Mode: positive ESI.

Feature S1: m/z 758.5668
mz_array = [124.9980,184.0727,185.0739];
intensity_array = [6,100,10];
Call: [M+H]+ of PC 34:2, C42H80NO8P (rule-based lipid annotation). Only the total of carbons and double bonds is known. Retention 19.6 min.
Peaks:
- 184.0727: C5H15NO4P+

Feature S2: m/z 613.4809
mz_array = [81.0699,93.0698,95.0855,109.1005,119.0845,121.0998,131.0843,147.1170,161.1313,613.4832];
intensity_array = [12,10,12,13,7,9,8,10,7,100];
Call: The ion is C39H65O5+. Likely class: Glycerolipids. Retention 23.5 min.
Peaks:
- 613.4832: precursor
- 161.1313: C12H17+
- 147.1170: C11H15+
- 131.0843: C10H11+
- 119.0845: C9H11+
- 109.1005: C8H13+
- 95.0855: C7H11+
- 93.0698: C7H9+
- 81.0699: C6H9+

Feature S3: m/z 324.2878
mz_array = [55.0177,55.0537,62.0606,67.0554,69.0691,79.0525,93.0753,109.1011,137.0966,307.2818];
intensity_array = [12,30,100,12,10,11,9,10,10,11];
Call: NAE 18:2, C20H37NO2, [M+H]+; N-acylethanolamine by its class-specific fragments. Retention 21.4 min.
Peaks:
- 137.0966: C9H13O+
- 109.1011: C8H13+
- 69.0691: C5H9+
- 62.0606: C2H8NO+
- 55.0537: C4H7+
- 55.0177: C3H3O+

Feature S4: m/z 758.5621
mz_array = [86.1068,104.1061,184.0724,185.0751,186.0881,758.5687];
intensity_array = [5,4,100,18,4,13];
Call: [M+H]+ of PC 34:2, C42H80NO8P (rule-based lipid annotation). Only the total of carbons and double bonds is known. Retention 18.2 min.
Peaks:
- 758.5687: precursor
- 186.0881: C5H17NO4P+
- 184.0724: C5H15NO4P+
- 104.1061: C5H14NO+

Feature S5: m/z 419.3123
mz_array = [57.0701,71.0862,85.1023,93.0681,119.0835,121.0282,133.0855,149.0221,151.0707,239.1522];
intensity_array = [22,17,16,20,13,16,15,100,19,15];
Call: Likely formula C26H42O4 ([M+H]+, ion C26H43O4+). Likely class: Benzene and substituted derivatives. Retention 23.3 min.
Peaks:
- 149.0221: C8H5O3+
- 121.0282: C7H5O2+
- 71.0862: C5H11+
- 57.0701: C4H9+

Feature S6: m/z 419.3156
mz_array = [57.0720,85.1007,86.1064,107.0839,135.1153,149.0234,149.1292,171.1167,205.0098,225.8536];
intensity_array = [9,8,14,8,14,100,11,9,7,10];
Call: The ion is C26H43O4+. Likely class: Benzene and substituted derivatives. Retention 22.1 min.
Peaks:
- 171.1167: C13H15+
- 149.0234: C8H5O3+
- 85.1007: C6H13+
Structure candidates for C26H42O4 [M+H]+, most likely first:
- Diisononyl phthalate, CC(C)CCCCCCOC(=O)c1ccccc1C(=O)OCCCCCCC(C)C, p=0.13
- Maxacalcitol, C=C1C(=CC=C2CCCC3(C)C2CCC3C(C)OCCC(C)(C)O)CC(O)CC1O, p=0.06
- Octyl decyl phthalate, CCCCCCCCCCOC(=O)c1ccccc1C(=O)OCCCCCCCC, p=0.04
- something else, p=0.77

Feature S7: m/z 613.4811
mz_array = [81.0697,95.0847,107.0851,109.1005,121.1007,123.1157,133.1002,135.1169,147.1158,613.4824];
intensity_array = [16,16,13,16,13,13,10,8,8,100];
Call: Likely formula C39H64O5 ([M+H]+, ion C39H65O5+). Likely class: Glycerolipids. Retention 23.5 min.
Peaks:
- 613.4824: precursor
- 147.1158: C11H15+
- 135.1169: C10H15+
- 133.1002: C10H13+
- 123.1157: C9H15+
- 121.1007: C9H13+
- 109.1005: C8H13+
- 107.0851: C8H11+
- 95.0847: C7H11+
- 81.0697: C6H9+

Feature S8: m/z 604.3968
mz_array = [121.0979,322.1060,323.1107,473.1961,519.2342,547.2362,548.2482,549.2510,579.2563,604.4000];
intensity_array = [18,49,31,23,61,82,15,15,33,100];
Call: Unknown. Retention 22.9 min.

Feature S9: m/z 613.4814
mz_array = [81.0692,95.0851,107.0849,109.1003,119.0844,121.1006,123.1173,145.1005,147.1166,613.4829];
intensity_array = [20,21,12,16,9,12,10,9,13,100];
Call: Likely formula C39H64O5 ([M+H]+, ion C39H65O5+). Likely class: Glycerolipids. Retention 23.3 min.
Peaks:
- 613.4829: precursor
- 147.1166: C11H15+
- 145.1005: C11H13+
- 123.1173: C9H15+
- 121.1006: C9H13+
- 119.0844: C9H11+
- 109.1003: C8H13+
- 107.0849: C8H11+
- 95.0851: C7H11+
- 81.0692: C6H9+

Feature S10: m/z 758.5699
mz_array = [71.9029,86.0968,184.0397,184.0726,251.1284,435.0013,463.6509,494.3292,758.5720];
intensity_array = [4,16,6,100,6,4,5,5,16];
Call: [M+H]+ of PC 34:2, C42H80NO8P (rule-based lipid annotation). Sum composition; the individual chains are not resolved. Retention 17.7 min.
Peaks:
- 758.5720: precursor
- 251.1284: C14H19O4+
- 184.0726: C5H15NO4P+
- 184.0397: C11H6NO2+
- 86.0968: C5H12N+

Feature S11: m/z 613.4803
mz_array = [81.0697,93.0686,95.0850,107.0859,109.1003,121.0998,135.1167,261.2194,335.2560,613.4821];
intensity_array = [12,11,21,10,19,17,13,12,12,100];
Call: Likely formula C39H64O5 ([M+H]+, ion C39H65O5+). Likely class: Glycerolipids. Retention 23.3 min.
Peaks:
- 613.4821: precursor
- 335.2560: C21H35O3+
- 261.2194: C18H29O+
- 135.1167: C10H15+
- 109.1003: C8H13+
- 107.0859: C8H11+
- 95.0850: C7H11+
- 81.0697: C6H9+

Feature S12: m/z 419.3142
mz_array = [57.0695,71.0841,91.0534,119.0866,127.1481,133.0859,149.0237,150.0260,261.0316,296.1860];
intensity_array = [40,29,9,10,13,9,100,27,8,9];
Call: The ion is C26H43O4+. Likely class: Benzene and substituted derivatives. Retention 23.4 min.
Peaks:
- 149.0237: C8H5O3+
- 127.1481: C9H19+
- 91.0534: C7H7+
- 57.0695: C4H9+
Structure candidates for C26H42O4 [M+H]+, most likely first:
- Diisononyl phthalate, CC(C)CCCCCCOC(=O)c1ccccc1C(=O)OCCCCCCC(C)C, p=0.07
- Bis(3,5,5-trimethylhexyl) phthalate, CC(CCOC(=O)c1ccccc1C(=O)OCCC(C)CC(C)(C)C)CC(C)(C)C, p=0.04
- Octyl decyl phthalate, CCCCCCCCCCOC(=O)c1ccccc1C(=O)OCCCCCCCC, p=0.03
- something else, p=0.86

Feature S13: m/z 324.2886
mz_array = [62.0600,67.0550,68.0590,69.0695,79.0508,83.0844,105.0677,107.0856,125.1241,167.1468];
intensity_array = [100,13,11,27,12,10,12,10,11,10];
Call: Level 3: NAE 18:2 | C20H37NO2 | [M+H]+. The chain is known only by its carbons and double bonds. Retention 21.4 min.
Peaks:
- 107.0856: C8H11+
- 83.0844: C6H11+
- 69.0695: C5H9+
- 67.0550: C5H7+
- 62.0600: C2H8NO+

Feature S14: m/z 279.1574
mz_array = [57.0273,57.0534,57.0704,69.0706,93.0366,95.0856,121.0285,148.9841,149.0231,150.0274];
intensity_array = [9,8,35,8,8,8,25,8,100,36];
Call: Likely formula C16H22O4 ([M+H]+, ion C16H23O4+). Likely class: Benzene and substituted derivatives. Retention 20.3 min.
Peaks:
- 149.0231: C8H5O3+
- 121.0285: C7H5O2+
- 95.0856: C7H11+
- 69.0706: C5H9+
- 57.0704: C4H9+
Structure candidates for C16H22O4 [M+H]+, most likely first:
- Diisobutyl phthalate, CC(C)COC(=O)c1ccccc1C(=O)OCC(C)C, p=0.10
- Dibutyl phthalate, CCCCOC(=O)c1ccccc1C(=O)OCCCC, p=0.09
- Octyl hydrogen phthalate, CCCCCCCCOC(=O)c1ccccc1C(=O)O, p=0.03
- something else, p=0.78

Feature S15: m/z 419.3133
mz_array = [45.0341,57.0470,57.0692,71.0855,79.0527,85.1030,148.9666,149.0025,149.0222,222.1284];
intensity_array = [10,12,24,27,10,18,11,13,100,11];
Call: The ion is C26H43O4+. Likely class: Benzene and substituted derivatives. Retention 23.4 min.
Peaks:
- 149.0222: C8H5O3+
- 71.0855: C5H11+
- 57.0692: C4H9+
- 45.0341: C2H5O+
Structure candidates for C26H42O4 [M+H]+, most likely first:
- Maxacalcitol, C=C1C(=CC=C2CCCC3(C)C2CCC3C(C)OCCC(C)(C)O)CC(O)CC1O, p=0.10
- Diisononyl phthalate, CC(C)CCCCCCOC(=O)c1ccccc1C(=O)OCCCCCCC(C)C, p=0.08
- something else, p=0.82

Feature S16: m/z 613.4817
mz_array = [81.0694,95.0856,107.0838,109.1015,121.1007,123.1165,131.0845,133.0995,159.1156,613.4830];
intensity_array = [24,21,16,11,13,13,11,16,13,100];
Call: Likely formula C39H64O5 ([M+H]+, ion C39H65O5+). Likely class: Glycerolipids. Retention 23.1 min.
Peaks:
- 613.4830: precursor
- 159.1156: C12H15+
- 131.0845: C10H11+
- 123.1165: C9H15+
- 121.1007: C9H13+
- 109.1015: C8H13+
- 95.0856: C7H11+
- 81.0694: C6H9+

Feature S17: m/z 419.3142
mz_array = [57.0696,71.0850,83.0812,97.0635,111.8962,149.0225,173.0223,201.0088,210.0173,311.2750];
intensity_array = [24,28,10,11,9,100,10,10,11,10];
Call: The ion is C26H43O4+. Likely class: Benzene and substituted derivatives. Retention 23.5 min.
Peaks:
- 149.0225: C8H5O3+
- 71.0850: C5H11+
- 57.0696: C4H9+
Structure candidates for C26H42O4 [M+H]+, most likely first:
- Diisononyl phthalate, CC(C)CCCCCCOC(=O)c1ccccc1C(=O)OCCCCCCC(C)C, p=0.26
- Octyl decyl phthalate, CCCCCCCCCCOC(=O)c1ccccc1C(=O)OCCCCCCCC, p=0.05
- bis(4,5,5-trimethylhexyl) benzene-1,2-dicarboxylate, CC(CCCOC(=O)c1ccccc1C(=O)OCCCC(C)C(C)(C)C)C(C)(C)C, p=0.04
- something else, p=0.65

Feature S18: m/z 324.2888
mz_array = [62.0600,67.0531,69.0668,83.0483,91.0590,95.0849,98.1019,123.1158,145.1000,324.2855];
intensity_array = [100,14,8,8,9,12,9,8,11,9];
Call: Level 3: NAE 18:2 | C20H37NO2 | [M+H]+. Retention 21.4 min.
Peaks:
- 324.2855: precursor
- 145.1000: C11H13+
- 123.1158: C9H15+
- 95.0849: C7H11+
- 83.0483: C5H7O+
- 67.0531: C5H7+
- 62.0600: C2H8NO+

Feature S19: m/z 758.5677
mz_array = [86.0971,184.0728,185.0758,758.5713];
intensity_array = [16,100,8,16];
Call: Level 3: PC 34:2 | C42H80NO8P | [M+H]+. Sum composition; the individual chains are not resolved. Retention 19.8 min.
Peaks:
- 758.5713: precursor
- 184.0728: C5H15NO4P+
- 86.0971: C5H12N+

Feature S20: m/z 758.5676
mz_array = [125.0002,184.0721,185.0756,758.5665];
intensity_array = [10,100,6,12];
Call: Level 3: PC 34:2 | C42H80NO8P | [M+H]+. Retention 20.0 min.
Peaks:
- 758.5665: precursor
- 184.0721: C5H15NO4P+
- 125.0002: C2H6O4P+

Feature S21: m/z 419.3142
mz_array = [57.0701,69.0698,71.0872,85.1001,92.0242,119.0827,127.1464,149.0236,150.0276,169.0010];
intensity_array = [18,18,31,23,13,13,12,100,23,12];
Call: The ion is C26H43O4+. Likely class: Benzene and substituted derivatives. Retention 23.6 min.
Peaks:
- 149.0236: C8H5O3+
- 85.1001: C6H13+
- 69.0698: C5H9+
- 57.0701: C4H9+
Structure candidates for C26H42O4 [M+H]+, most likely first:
- Diisononyl phthalate, CC(C)CCCCCCOC(=O)c1ccccc1C(=O)OCCCCCCC(C)C, p=0.26
- Octyl decyl phthalate, CCCCCCCCCCOC(=O)c1ccccc1C(=O)OCCCCCCCC, p=0.07
- Dinonyl phthalate, CCCCCCCCCOC(=O)c1ccccc1C(=O)OCCCCCCCCC, p=0.04
- something else, p=0.63

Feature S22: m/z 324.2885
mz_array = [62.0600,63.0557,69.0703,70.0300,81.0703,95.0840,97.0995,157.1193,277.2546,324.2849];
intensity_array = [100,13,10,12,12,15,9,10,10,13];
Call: Lipid: NAE 18:2 (C20H37NO2, [M+H]+). The chain is known only by its carbons and double bonds. Retention 21.4 min.
Peaks:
- 324.2849: precursor
- 81.0703: C6H9+
- 69.0703: C5H9+
- 62.0600: C2H8NO+

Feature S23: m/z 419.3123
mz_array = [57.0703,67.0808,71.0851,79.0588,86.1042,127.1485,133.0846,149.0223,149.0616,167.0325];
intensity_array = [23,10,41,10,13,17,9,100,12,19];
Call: The ion is C26H43O4+. Likely class: Benzene and substituted derivatives. Retention 22.3 min.
Peaks:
- 167.0325: C8H7O4+
- 149.0223: C8H5O3+
- 127.1485: C9H19+
- 71.0851: C5H11+
- 57.0703: C4H9+
Structure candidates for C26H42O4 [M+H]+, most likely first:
- bis(4,5,5-trimethylhexyl) benzene-1,2-dicarboxylate, CC(CCCOC(=O)c1ccccc1C(=O)OCCCC(C)C(C)(C)C)C(C)(C)C, p=0.08
- 1-O-dodecyl 2-O-hexan-3-yl benzene-1,2-dicarboxylate, CCCCCCCCCCCCOC(=O)c1ccccc1C(=O)OC(CC)CCC, p=0.07
- Diisononyl phthalate, CC(C)CCCCCCOC(=O)c1ccccc1C(=O)OCCCCCCC(C)C, p=0.06
- bis(3,4,4-trimethylhexyl) benzene-1,2-dicarboxylate, CCC(C)(C)C(C)CCOC(=O)c1ccccc1C(=O)OCCC(C)C(C)(C)CC, p=0.05
- bis(4,6-dimethylheptyl) benzene-1,2-dicarboxylate, CC(C)CC(C)CCCOC(=O)c1ccccc1C(=O)OCCCC(C)CC(C)C, p=0.04
- something else, p=0.70

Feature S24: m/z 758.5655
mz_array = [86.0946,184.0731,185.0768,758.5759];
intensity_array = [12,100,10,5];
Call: Level 3: PC 34:2 | C42H80NO8P | [M+H]+. Only the total of carbons and double bonds is known. Retention 19.4 min.
Peaks:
- 758.5759: precursor
- 184.0731: C5H15NO4P+

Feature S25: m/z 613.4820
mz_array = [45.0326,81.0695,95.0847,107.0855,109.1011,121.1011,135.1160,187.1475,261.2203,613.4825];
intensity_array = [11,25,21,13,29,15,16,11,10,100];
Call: Best ion formula, uncertain: C39H65O5+. Retention 23.1 min.
Peaks:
- 613.4825: precursor
- 261.2203: C18H29O+
- 187.1475: C14H19+
- 135.1160: C10H15+
- 121.1011: C9H13+
- 109.1011: C8H13+
- 107.0855: C8H11+
- 95.0847: C7H11+
- 81.0695: C6H9+
- 45.0326: C2H5O+

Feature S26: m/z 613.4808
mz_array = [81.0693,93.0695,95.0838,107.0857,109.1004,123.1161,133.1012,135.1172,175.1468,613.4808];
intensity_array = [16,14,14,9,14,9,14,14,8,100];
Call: Likely formula C39H64O5 ([M+H]+, ion C39H65O5+). Likely class: Glycerolipids. Retention 23.3 min.
Peaks:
- 613.4808: precursor
- 175.1468: C13H19+
- 135.1172: C10H15+
- 133.1012: C10H13+
- 123.1161: C9H15+
- 109.1004: C8H13+
- 107.0857: C8H11+
- 93.0695: C7H9+
- 81.0693: C6H9+

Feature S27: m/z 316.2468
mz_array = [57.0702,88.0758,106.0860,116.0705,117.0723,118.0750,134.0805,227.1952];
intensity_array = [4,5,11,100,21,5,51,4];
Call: The ion is C17H34NO4+. Likely class: Fatty Acyls. Retention 18.9 min.
Peaks:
- 134.0805: C5H12NO3+
- 116.0705: C5H10NO2+
- 106.0860: C4H12NO2+
- 88.0758: C4H10NO+
- 57.0702: C4H9+

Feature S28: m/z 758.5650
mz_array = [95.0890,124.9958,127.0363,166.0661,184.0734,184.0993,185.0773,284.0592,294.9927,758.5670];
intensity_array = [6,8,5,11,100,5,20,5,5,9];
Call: [M+H]+ of PC 34:2, C42H80NO8P (rule-based lipid annotation). Only the total of carbons and double bonds is known. Retention 18.0 min.
Peaks:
- 758.5670: precursor
- 184.0734: C5H15NO4P+

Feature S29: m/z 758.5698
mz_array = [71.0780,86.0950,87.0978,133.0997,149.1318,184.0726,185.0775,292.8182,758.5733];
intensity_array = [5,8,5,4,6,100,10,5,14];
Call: phosphatidylcholine; PC 34:2; C42H80NO8P; [M+H]+. Sum composition; the individual chains are not resolved. Retention 18.2 min.
Peaks:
- 758.5733: precursor
- 184.0726: C5H15NO4P+
- 149.1318: C11H17+

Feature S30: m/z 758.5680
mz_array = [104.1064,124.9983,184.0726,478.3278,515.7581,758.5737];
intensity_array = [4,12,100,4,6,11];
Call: PC 34:2, C42H80NO8P, [M+H]+; phosphatidylcholine by its class-specific fragments. Only the total of carbons and double bonds is known. Retention 17.9 min.
Peaks:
- 758.5737: precursor
- 478.3278: C24H49NO6P+
- 184.0726: C5H15NO4P+
- 104.1064: C5H14NO+

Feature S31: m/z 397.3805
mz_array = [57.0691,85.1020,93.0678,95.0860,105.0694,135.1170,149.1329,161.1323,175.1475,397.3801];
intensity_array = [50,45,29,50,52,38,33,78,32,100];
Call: The ion is C29H49+. Likely class: Steroids and steroid derivatives. Retention 23.2 min.
Peaks:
- 397.3801: precursor
- 175.1475: C13H19+
- 161.1323: C12H17+
- 149.1329: C11H17+
- 135.1170: C10H15+
- 105.0694: C8H9+
- 95.0860: C7H11+
- 57.0691: C4H9+
Structure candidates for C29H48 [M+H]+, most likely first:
- CC(C)CCCC(C)C1CCC2C3CCC4=CC5(CC5)CCC4(C)C3CCC12C, p=0.09
- CC1CCC2(C)C(=CCC3C2CCC2(C)C(C(C)C=CC(C)C(C)C)CCC32)C1, p=0.07
- CC(C)C(C)C=CCC(C)C1CCC2C3CC=C4CCCCC4(C)C3CCC12C, p=0.06
- CCC(CCC(C)C1CCC2C3CC=C4C=CCCC4(C)C3CCC12C)C(C)C, p=0.06
- something else, p=0.72

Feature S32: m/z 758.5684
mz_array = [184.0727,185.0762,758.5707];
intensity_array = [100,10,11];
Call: Lipid: PC 34:2 (C42H80NO8P, [M+H]+). Only the total of carbons and double bonds is known. Retention 23.4 min.
Peaks:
- 758.5707: precursor
- 184.0727: C5H15NO4P+

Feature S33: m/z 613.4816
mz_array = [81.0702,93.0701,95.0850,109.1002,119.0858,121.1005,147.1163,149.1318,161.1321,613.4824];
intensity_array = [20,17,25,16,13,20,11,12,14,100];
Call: Likely formula C39H64O5 ([M+H]+, ion C39H65O5+). Likely class: Glycerolipids. Retention 23.3 min.
Peaks:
- 613.4824: precursor
- 161.1321: C12H17+
- 149.1318: C11H17+
- 147.1163: C11H15+
- 121.1005: C9H13+
- 119.0858: C9H11+
- 109.1002: C8H13+
- 95.0850: C7H11+
- 93.0701: C7H9+
- 81.0702: C6H9+

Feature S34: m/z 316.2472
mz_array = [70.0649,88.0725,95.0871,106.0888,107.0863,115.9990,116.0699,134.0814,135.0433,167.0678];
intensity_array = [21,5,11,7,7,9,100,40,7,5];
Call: The ion is C17H34NO4+. Likely class: Fatty Acyls. Retention 18.8 min.
Peaks:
- 135.0433: C8H7O2+
- 134.0814: C5H12NO3+
- 116.0699: C5H10NO2+
- 70.0649: C4H8N+

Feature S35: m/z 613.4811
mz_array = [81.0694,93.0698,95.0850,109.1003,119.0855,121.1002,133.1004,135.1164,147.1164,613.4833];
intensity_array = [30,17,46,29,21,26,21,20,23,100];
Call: The ion is C39H65O5+. Likely class: Glycerolipids. Retention 23.7 min.
Peaks:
- 613.4833: precursor
- 147.1164: C11H15+
- 135.1164: C10H15+
- 133.1004: C10H13+
- 121.1002: C9H13+
- 119.0855: C9H11+
- 109.1003: C8H13+
- 95.0850: C7H11+
- 93.0698: C7H9+
- 81.0694: C6H9+

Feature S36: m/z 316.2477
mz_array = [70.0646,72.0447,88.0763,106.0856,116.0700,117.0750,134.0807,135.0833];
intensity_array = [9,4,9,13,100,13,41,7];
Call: The ion is C17H34NO4+. Likely class: Fatty Acyls. Retention 18.9 min.
Peaks:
- 134.0807: C5H12NO3+
- 116.0700: C5H10NO2+
- 106.0856: C4H12NO2+
- 88.0763: C4H10NO+
- 72.0447: C3H6NO+
- 70.0646: C4H8N+

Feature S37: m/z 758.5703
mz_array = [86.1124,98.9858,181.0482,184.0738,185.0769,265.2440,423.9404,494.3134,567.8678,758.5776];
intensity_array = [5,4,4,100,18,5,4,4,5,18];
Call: phosphatidylcholine; PC 34:2; C42H80NO8P; [M+H]+. Retention 18.4 min.
Peaks:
- 184.0738: C5H15NO4P+
- 181.0482: C9H9O4+

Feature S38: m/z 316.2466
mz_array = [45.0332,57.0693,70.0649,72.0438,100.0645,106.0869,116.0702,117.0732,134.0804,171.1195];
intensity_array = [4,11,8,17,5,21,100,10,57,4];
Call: The ion is C17H34NO4+. Likely class: Fatty Acyls. Retention 18.9 min.
Peaks:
- 134.0804: C5H12NO3+
- 116.0702: C5H10NO2+
- 106.0869: C4H12NO2+
- 72.0438: C3H6NO+
- 70.0649: C4H8N+
- 57.0693: C4H9+
- 45.0332: C2H5O+

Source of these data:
Sample origin: Nepenthes x ventrata
Mass spectrometer: Bruker Daltonics maXis series
Study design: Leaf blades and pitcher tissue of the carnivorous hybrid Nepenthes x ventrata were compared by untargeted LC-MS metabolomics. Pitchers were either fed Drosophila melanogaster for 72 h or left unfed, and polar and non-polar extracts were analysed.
Method: concentrated injection, positive mode
Material: pitcher tissue
Time: 72 h
Treatment: untreated (no prey)
Extract: polar (methanol buffer)
Project: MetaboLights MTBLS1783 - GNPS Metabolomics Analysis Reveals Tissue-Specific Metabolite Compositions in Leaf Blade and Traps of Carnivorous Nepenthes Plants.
Tags: GNPS Metabolomics MetaboLights
